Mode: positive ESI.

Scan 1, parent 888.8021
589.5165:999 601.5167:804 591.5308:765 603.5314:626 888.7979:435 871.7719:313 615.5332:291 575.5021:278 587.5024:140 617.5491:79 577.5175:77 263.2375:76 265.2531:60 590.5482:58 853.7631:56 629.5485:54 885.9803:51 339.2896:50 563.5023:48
[M+NH4]+ of TG 53:3, C56H102O6 (rule-based lipid annotation). Sum composition; the individual chains are not resolved. tR 625 s.
Peak assignments: 888.7979 precursor; 871.7719 C56H103O6+ (NH3 lost); 853.7631 C56H101O5+ (H2O + NH3 lost); 629.5485 C41H73O4+; 617.5491 C40H73O4+; 615.5332 C40H71O4+; 601.5167 C39H69O4+; 590.5482 C38H72NO3+; 589.5165 C38H69O4+; 587.5024 C38H67O4+; 577.5175 C37H69O4+; 575.5021 C37H67O4+; 563.5023 C36H67O4+; 339.2896 C21H39O3+; 265.2531 C18H33O+; 263.2375 C18H31O+

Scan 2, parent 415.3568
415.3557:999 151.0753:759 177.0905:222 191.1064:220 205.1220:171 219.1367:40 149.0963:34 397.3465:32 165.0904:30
Ion formula C28H47O2+; adduct and structure open. Confidence 0.99. tR 642 s.
Peak assignments: 415.3557 precursor; 397.3465 C28H45O+ (H2O lost); 205.1220 C13H17O2+; 191.1064 C12H15O2+; 177.0905 C11H13O2+; 165.0904 C10H13O2+; 151.0753 C9H11O2+; 149.0963 C10H13O+

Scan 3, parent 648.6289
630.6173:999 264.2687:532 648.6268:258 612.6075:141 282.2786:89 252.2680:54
Fragments are those of a ceramide. Mass fits Cer 18:1;O2/24:1, C42H81NO3, as [M+H]+. tR 503 s.
Peak assignments: 648.6268 precursor; 630.6173 C42H80NO2+ (H2O lost); 612.6075 C42H78NO+ (2 H2O lost); 282.2786 C18H36NO+; 264.2687 C18H34N+; 252.2680 C17H34N+

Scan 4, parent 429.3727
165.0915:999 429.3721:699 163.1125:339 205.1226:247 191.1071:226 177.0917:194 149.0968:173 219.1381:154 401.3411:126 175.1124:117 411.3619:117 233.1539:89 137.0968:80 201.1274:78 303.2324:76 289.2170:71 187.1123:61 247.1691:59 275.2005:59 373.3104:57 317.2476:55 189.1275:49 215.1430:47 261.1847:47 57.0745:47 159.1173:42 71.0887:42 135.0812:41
Ion formula C29H49O2+; adduct and structure open. Class: Prenol lipids. Confidence 0.99. tR 652 s.
Peak assignments: 429.3721 precursor; 411.3619 C29H47O+ (H2O lost); 401.3411 C27H45O2+ (C2H4 lost); 373.3104 C25H41O2+ (C4H8 lost); 317.2476 C21H33O2+; 303.2324 C20H31O2+; 289.2170 C19H29O2+; 275.2005 C18H27O2+; 261.1847 C17H25O2+; 247.1691 C16H23O2+; 233.1539 C15H21O2+; 219.1381 C14H19O2+; 215.1430 C15H19O+; 205.1226 C13H17O2+; 201.1274 C14H17O+; 191.1071 C12H15O2+; 189.1275 C13H17O+; 187.1123 C13H15O+; 177.0917 C11H13O2+; 175.1124 C12H15O+; 165.0915 C10H13O2+; 163.1125 C11H15O+; 159.1173 C12H15+; 149.0968 C10H13O+; 137.0968 C9H13O+; 135.0812 C9H11O+

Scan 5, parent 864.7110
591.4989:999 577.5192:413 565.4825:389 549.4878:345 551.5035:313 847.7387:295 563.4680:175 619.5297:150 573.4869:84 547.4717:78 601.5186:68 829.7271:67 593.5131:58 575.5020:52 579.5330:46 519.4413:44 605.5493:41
Tentative composition C55H94NO6+. tR 572 s.
Peak assignments: 619.5297 C39H71O5+; 605.5493 C39H73O4+; 601.5186 C39H69O4+; 593.5131 C37H69O5+; 591.4989 C37H67O5+; 579.5330 C37H71O4+; 577.5192 C37H69O4+; 575.5020 C37H67O4+; 573.4869 C37H65O4+; 565.4825 C35H65O5+; 563.4680 C35H63O5+; 551.5035 C35H67O4+; 549.4878 C35H65O4+; 547.4717 C35H63O4+; 519.4413 C33H59O4+

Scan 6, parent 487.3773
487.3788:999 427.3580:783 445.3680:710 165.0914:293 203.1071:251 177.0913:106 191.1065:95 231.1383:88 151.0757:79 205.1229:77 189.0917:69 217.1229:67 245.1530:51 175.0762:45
Ion formula C31H51O4+; adduct and structure open. Confidence 1.00. tR 637 s.
Peak assignments: 487.3788 precursor; 445.3680 C29H49O3+ (C2H2O lost); 427.3580 C29H47O2+ (C2H4O2 lost); 245.1530 C16H21O2+; 231.1383 C15H19O2+; 217.1229 C14H17O2+; 205.1229 C13H17O2+; 203.1071 C13H15O2+; 191.1065 C12H15O2+; 189.0917 C12H13O2+; 177.0913 C11H13O2+; 175.0762 C11H11O2+; 165.0914 C10H13O2+; 151.0757 C9H11O2+

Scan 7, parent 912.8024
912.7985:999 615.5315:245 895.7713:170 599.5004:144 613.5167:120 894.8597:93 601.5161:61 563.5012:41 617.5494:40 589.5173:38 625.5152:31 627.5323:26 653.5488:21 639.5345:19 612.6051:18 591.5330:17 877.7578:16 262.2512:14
triacylglycerol; TG 55:5; C58H102O6; [M+NH4]+. tR 618 s.
Peak assignments: 912.7985 precursor; 895.7713 C58H103O6+ (NH3 lost); 653.5488 C43H73O4+; 639.5345 C42H71O4+; 627.5323 C41H71O4+; 617.5494 C40H73O4+; 613.5167 C40H69O4+; 601.5161 C39H69O4+; 591.5330 C38H71O4+; 589.5173 C38H69O4+; 563.5012 C36H67O4+

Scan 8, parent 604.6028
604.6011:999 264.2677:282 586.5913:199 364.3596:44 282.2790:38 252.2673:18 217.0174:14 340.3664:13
Ion formula C40H78NO2+; adduct and structure open. Confidence 1.00. tR 454 s.
Peak assignments: 604.6011 precursor; 586.5913 C40H76NO+ (H2O lost); 364.3596 C24H46NO+; 282.2790 C18H36NO+; 264.2677 C18H34N+

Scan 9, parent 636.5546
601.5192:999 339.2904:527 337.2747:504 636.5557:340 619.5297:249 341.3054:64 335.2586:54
DG 18:1_18:2, C39H70O5, [M+NH4]+; diacylglycerol by its class-specific fragments. tR 462 s.
Peak assignments: 636.5557 precursor; 619.5297 C39H71O5+ (NH3 lost); 601.5192 C39H69O4+ (H2O + NH3 lost); 341.3054 C21H41O3+; 339.2904 C21H39O3+; 337.2747 C21H37O3+; 335.2586 C21H35O3+

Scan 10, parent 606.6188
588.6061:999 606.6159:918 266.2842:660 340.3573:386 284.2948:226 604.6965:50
Ion formula C40H80NO2+; adduct and structure open. Class: Sphingolipids. Confidence 1.00. tR 507 s.
Peak assignments: 606.6159 precursor; 588.6061 C40H78NO+ (H2O lost); 340.3573 C22H46NO+; 284.2948 C18H38NO+; 266.2842 C18H36N+

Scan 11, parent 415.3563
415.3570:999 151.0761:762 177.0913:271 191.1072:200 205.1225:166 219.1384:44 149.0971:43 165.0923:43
Ion formula C28H47O2+; adduct and structure open. Confidence 0.99. tR 596 s.
Peak assignments: 415.3570 precursor; 219.1384 C14H19O2+; 205.1225 C13H17O2+; 191.1072 C12H15O2+; 177.0913 C11H13O2+; 151.0761 C9H11O2+; 149.0971 C10H13O+

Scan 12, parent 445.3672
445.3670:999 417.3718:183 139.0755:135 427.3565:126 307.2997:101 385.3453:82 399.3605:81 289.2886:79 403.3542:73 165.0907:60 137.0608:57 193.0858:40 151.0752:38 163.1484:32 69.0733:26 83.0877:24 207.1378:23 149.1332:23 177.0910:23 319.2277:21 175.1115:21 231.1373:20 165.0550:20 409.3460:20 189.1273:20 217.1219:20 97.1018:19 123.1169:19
Ion formula C29H49O3+; adduct and structure open. Confidence 0.98. tR 642 s.
Peak assignments: 445.3670 precursor; 427.3565 C29H47O2+ (H2O lost); 417.3718 C28H49O2+ (CO lost); 409.3460 C29H45O+ (2 H2O lost); 399.3605 C28H47O+ (CH2O2 lost); 385.3453 C27H45O+ (C2H4O2 lost); 319.2277 C20H31O3+; 307.2997 C21H39O+; 289.2886 C21H37+; 231.1373 C15H19O2+; 217.1219 C14H17O2+; 207.1378 C13H19O2+; 193.0858 C11H13O3+; 189.1273 C13H17O+; 177.0910 C11H13O2+; 175.1115 C12H15O+; 165.0907 C10H13O2+; 165.0550 C9H9O3+; 163.1484 C12H19+; 151.0752 C9H11O2+; 149.1332 C11H17+; 139.0755 C8H11O2+; 137.0608 C8H9O2+; 123.1169 C9H15+; 97.1018 C7H13+

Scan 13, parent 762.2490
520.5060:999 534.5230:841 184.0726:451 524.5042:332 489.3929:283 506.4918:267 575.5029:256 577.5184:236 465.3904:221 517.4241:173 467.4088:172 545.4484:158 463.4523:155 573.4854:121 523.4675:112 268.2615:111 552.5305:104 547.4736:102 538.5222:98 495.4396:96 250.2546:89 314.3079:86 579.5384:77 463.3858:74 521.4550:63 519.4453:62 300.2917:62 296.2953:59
Unknown. tR 571 s.

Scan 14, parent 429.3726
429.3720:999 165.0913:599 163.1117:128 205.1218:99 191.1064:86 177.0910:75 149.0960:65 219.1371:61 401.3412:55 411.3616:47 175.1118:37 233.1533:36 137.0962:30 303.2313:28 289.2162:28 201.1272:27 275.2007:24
Ion formula C29H49O2+; adduct and structure open. Class: Prenol lipids. Confidence 0.99. tR 642 s.
Peak assignments: 429.3720 precursor; 411.3616 C29H47O+ (H2O lost); 401.3412 C27H45O2+ (C2H4 lost); 303.2313 C20H31O2+; 289.2162 C19H29O2+; 275.2007 C18H27O2+; 233.1533 C15H21O2+; 219.1371 C14H19O2+; 205.1218 C13H17O2+; 201.1272 C14H17O+; 191.1064 C12H15O2+; 177.0910 C11H13O2+; 175.1118 C12H15O+; 165.0913 C10H13O2+; 163.1117 C11H15O+; 149.0960 C10H13O+; 137.0962 C9H13O+

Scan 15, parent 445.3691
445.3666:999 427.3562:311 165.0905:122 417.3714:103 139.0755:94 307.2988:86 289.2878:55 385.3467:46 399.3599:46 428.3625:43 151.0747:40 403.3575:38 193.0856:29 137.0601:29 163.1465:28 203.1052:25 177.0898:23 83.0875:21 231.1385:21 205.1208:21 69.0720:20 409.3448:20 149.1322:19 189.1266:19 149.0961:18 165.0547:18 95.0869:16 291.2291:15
Ion formula C29H49O3+; adduct and structure open. Confidence 0.98. tR 576 s.
Peak assignments: 445.3666 precursor; 427.3562 C29H47O2+ (H2O lost); 417.3714 C28H49O2+ (CO lost); 409.3448 C29H45O+ (2 H2O lost); 403.3575 C27H47O2+ (C2H2O lost); 385.3467 C27H45O+ (C2H4O2 lost); 307.2988 C21H39O+; 289.2878 C21H37+; 231.1385 C15H19O2+; 193.0856 C11H13O3+; 189.1266 C13H17O+; 165.0905 C10H13O2+; 165.0547 C9H9O3+; 151.0747 C9H11O2+; 149.1322 C11H17+; 149.0961 C10H13O+; 139.0755 C8H11O2+; 137.0601 C8H9O2+

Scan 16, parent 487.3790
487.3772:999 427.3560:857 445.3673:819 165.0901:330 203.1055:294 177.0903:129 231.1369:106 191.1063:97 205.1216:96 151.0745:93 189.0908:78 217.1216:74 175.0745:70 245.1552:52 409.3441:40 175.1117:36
Ion formula C31H51O4+; adduct and structure open. Class: Prenol lipids. Confidence 1.00. tR 576 s.
Peak assignments: 487.3772 precursor; 445.3673 C29H49O3+ (C2H2O lost); 427.3560 C29H47O2+ (C2H4O2 lost); 245.1552 C16H21O2+; 231.1369 C15H19O2+; 217.1216 C14H17O2+; 205.1216 C13H17O2+; 191.1063 C12H15O2+; 189.0908 C12H13O2+; 177.0903 C11H13O2+; 175.1117 C12H15O+; 175.0745 C11H11O2+

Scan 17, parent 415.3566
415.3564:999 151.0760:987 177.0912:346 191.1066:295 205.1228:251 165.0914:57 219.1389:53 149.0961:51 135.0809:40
Ion formula C28H47O2+; adduct and structure open. Confidence 0.99. tR 652 s.
Peak assignments: 415.3564 precursor; 219.1389 C14H19O2+; 205.1228 C13H17O2+; 191.1066 C12H15O2+; 177.0912 C11H13O2+; 165.0914 C10H13O2+; 151.0760 C9H11O2+; 149.0961 C10H13O+; 135.0809 C9H11O+

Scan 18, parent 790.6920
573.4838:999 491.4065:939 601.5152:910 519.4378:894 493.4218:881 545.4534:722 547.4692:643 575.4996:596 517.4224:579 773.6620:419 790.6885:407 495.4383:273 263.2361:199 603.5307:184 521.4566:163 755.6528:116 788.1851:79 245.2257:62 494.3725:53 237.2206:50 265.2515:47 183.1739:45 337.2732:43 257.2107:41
[M+NH4]+ of TG 46:3, C49H88O6 (rule-based lipid annotation). Sum composition; the individual chains are not resolved. tR 572 s.
Peak assignments: 790.6885 precursor; 773.6620 C49H89O6+ (NH3 lost); 755.6528 C49H87O5+ (H2O + NH3 lost); 521.4566 C33H61O4+; 337.2732 C21H37O3+; 265.2515 C18H33O+; 263.2361 C18H31O+; 257.2107 C15H29O3+; 245.2257 C18H29+; 237.2206 C16H29O+; 183.1739 C12H23O+

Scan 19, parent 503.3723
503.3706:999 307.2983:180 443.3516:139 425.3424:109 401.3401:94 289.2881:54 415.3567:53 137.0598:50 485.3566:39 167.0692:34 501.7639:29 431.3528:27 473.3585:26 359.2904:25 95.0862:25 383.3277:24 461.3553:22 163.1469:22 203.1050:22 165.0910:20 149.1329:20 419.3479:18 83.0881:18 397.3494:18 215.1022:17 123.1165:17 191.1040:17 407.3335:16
Ion formula C31H51O5+; adduct and structure open. Confidence 0.98. tR 566 s.
Peak assignments: 503.3706 precursor; 443.3516 C29H47O3+ (C2H4O2 lost); 431.3528 C28H47O3+ (C3H4O2 lost); 425.3424 C29H45O2+ (C2H6O3 lost); 415.3567 C28H47O2+ (C3H4O3 lost); 407.3335 C29H43O+ (C2H8O4 lost); 401.3401 C27H45O2+; 307.2983 C21H39O+; 289.2881 C21H37+; 165.0910 C10H13O2+; 149.1329 C11H17+; 137.0598 C8H9O2+; 123.1165 C9H15+; 95.0862 C7H11+

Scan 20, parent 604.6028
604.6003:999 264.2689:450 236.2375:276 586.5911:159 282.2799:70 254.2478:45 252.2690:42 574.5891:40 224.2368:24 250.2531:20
Ion formula C40H78NO2+; adduct and structure open. Class: Sphingolipids. Confidence 0.99. tR 505 s.
Peak assignments: 604.6003 precursor; 586.5911 C40H76NO+ (H2O lost); 282.2799 C18H36NO+; 264.2689 C18H34N+; 254.2478 C16H32NO+; 252.2690 C17H34N+; 250.2531 C17H32N+; 236.2375 C16H30N+; 224.2368 C15H30N+

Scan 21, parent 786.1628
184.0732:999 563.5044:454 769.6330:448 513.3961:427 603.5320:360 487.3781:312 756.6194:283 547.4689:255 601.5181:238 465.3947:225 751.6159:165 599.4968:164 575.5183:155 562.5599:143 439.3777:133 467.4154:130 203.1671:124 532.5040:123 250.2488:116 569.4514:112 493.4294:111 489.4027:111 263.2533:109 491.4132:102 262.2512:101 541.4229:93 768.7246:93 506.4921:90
Unknown. tR 559 s.

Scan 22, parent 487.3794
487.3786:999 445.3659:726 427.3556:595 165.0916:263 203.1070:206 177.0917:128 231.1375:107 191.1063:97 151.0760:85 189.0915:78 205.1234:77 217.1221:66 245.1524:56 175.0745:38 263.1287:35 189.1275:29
Ion formula C31H51O4+; adduct and structure open. Class: Prenol lipids. Confidence 1.00. tR 627 s.
Peak assignments: 487.3786 precursor; 445.3659 C29H49O3+ (C2H2O lost); 427.3556 C29H47O2+ (C2H4O2 lost); 263.1287 C15H19O4+; 231.1375 C15H19O2+; 217.1221 C14H17O2+; 205.1234 C13H17O2+; 203.1070 C13H15O2+; 191.1063 C12H15O2+; 189.1275 C13H17O+; 189.0915 C12H13O2+; 177.0917 C11H13O2+; 165.0916 C10H13O2+; 151.0760 C9H11O2+

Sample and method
Species: Homo sapiens
Sample: method: QTOF positive mode; material: white subcutaneous adipose tissue
Project: Metabolomics Workbench ST000662 - GNPS - Lipidomics of hormone-sensitive lipase variants
Tags: Metabolomics Workbench, ST000662, MS analysis
